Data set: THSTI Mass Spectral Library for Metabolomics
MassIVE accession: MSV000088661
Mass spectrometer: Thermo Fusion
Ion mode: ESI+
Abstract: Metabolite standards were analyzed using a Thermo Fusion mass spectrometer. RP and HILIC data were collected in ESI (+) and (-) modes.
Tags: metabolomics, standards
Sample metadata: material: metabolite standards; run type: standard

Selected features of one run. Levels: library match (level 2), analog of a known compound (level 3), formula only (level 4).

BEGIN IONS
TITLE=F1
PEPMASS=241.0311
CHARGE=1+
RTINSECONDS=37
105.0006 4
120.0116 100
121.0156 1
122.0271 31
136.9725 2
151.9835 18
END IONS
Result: [M+H]+ of Cystine (C6H12N2O4S2); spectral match. NC(CSSCC(N)C(=O)O)C(=O)O. Compound class: Organic acids and derivatives > Carboxylic acids and derivatives.
Assigned peaks: 105.0006 = C3H5O2S+; 120.0116 = C3H6NO2S+; 122.0271 = C3H8NO2S+; 136.9725 = C3H5O2S2+; 151.9835 = C3H6NO2S2+ (loss of C3H7NO2)

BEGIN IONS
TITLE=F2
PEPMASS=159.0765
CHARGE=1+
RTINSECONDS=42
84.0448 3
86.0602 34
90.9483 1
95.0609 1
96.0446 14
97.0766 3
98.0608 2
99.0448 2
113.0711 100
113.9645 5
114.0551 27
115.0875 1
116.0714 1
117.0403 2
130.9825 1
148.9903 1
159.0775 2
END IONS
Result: Composition C6H11N2O3+; not identified further. Class: Carboxylic acids and derivatives.
Assigned peaks: 86.0602 = C4H8NO+ (loss of C2H3NO2); 96.0446 = C5H6NO+ (loss of CH5NO2); 113.0711 = C5H9N2O+ (loss of CH2O2); 114.0551 = C5H8NO2+ (loss of CH3NO); 159.0775 = C6H11N2O3+ (precursor)

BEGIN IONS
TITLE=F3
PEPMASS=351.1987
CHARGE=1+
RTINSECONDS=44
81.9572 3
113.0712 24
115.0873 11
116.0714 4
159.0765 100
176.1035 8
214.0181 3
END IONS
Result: Composition C12H27N6O6+; not identified further. Class: Carboxylic acids and derivatives.
Possible structures for C6H13N3O3 [2M+H]+ (probability): 0.30 Citrulline, NC(=O)NCCCC(N)C(=O)O; 0.70 not listed
Assigned peaks: 113.0712 = C5H9N2O+; 115.0873 = C5H11N2O+; 159.0765 = C6H11N2O3+; 176.1035 = C6H14N3O3+

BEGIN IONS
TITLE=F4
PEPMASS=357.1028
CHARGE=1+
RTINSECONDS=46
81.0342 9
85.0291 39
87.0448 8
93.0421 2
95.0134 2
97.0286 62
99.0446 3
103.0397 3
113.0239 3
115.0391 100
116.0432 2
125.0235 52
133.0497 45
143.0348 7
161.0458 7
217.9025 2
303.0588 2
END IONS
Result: C12H21O12+; most likely C12H20O12 as [M+H]+. No structure assigned.
Assigned peaks: 81.0342 = C5H5O+; 85.0291 = C4H5O2+; 87.0448 = C4H7O2+; 97.0286 = C5H5O2+; 115.0391 = C5H7O3+; 125.0235 = C6H5O3+; 133.0497 = C5H9O4+; 143.0348 = C6H7O4+

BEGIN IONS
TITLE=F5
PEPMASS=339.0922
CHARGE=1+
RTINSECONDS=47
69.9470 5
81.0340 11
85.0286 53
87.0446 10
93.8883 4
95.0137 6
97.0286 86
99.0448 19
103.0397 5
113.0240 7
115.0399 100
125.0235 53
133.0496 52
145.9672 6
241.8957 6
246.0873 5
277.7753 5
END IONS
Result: Composition C12H19O11+; not identified further.
Assigned peaks: 81.0340 = C5H5O+; 85.0286 = C4H5O2+; 87.0446 = C4H7O2+; 95.0137 = C5H3O2+; 97.0286 = C5H5O2+; 99.0448 = C5H7O2+; 103.0397 = C4H7O3+; 113.0240 = C5H5O3+; 115.0399 = C5H7O3+; 125.0235 = C6H5O3+; 133.0496 = C5H9O4+

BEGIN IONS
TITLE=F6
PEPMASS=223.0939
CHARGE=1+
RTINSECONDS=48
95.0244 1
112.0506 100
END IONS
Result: Composition C8H11N6O2+; not identified further.
Assigned peaks: 112.0506 = C4H6N3O+

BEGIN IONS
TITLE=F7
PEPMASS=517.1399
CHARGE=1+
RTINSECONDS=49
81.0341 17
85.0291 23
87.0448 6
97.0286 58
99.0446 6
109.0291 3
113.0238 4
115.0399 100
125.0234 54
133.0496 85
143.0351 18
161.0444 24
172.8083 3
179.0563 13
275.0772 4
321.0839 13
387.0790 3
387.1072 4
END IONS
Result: C18H29O17+; most likely C18H28O17 as [M+H]+. No structure assigned.
Assigned peaks: 81.0341 = C5H5O+; 85.0291 = C4H5O2+; 87.0448 = C4H7O2+; 97.0286 = C5H5O2+; 99.0446 = C5H7O2+; 115.0399 = C5H7O3+; 125.0234 = C6H5O3+; 133.0496 = C5H9O4+; 161.0444 = C6H9O5+

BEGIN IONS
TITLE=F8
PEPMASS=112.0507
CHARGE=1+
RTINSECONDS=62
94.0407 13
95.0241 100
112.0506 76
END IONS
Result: C4H6N3O+; most likely C4H5N3O as [M+H]+. No structure assigned.
Possible structures for C4H5N3O [M+H]+ (probability): 0.31 Cytosine, N=c1ccnc(O)[nH]1; 0.09 Isocytosine, Nc1nc(=O)cc[nH]1; 0.60 not listed
Assigned peaks: 94.0407 = C4H4N3+ (loss of H2O); 95.0241 = C4H3N2O+ (loss of NH3); 112.0506 = C4H6N3O+ (precursor)

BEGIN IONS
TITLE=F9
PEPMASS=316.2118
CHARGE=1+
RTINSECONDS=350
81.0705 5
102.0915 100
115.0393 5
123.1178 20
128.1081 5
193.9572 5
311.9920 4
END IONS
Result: C16H30NO5+; most likely C16H29NO5 as [M+H]+. No structure assigned. Class: Fatty Acyls.
Possible structures for C16H29NO5 [M+H]+ (probability): 0.11 COC(=O)CCC(=O)OCCN1C(C)(C)CC(O)CC1(C)C; 0.03 CC1(C)CC(OC(=O)CCCC(=O)O)CC(C)(C)N1CCO (in silico); 0.03 COC(=O)CCC(=O)OC1CC(C)(C)N(CCO)C(C)(C)C1 (in silico); 0.83 not listed
Assigned peaks: 81.0705 = C6H9+; 102.0915 = C5H12NO+; 115.0393 = C5H7O3+; 123.1178 = C9H15+

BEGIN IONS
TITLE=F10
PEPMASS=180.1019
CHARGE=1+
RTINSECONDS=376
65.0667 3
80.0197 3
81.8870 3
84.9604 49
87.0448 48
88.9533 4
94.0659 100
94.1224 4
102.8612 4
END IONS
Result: C10H14NO2+; most likely C10H13NO2 as [M+H]+. No structure assigned.
Possible structures for C10H14NO2 [M]+ (probability): 0.14 2-(4-methylpyridin-1-ium-1-yl)ethyl acetate, CC(=O)OCC[n+]1ccc(C)cc1; 0.86 not listed
Assigned peaks: 87.0448 = C4H7O2+ (loss of C6H7N); 94.0659 = C6H8N+ (loss of C4H6O2)

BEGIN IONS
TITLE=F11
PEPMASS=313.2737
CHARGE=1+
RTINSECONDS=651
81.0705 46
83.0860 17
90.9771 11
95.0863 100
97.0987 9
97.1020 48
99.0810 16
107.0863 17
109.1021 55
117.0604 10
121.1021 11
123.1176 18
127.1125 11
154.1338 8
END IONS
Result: Composition C19H37O3+; not identified further. Class: Fatty Acyls.
Assigned peaks: 81.0705 = C6H9+; 83.0860 = C6H11+; 95.0863 = C7H11+; 97.1020 = C7H13+; 99.0810 = C6H11O+; 107.0863 = C8H11+; 109.1021 = C8H13+; 121.1021 = C9H13+; 123.1176 = C9H15+; 127.1125 = C8H15O+
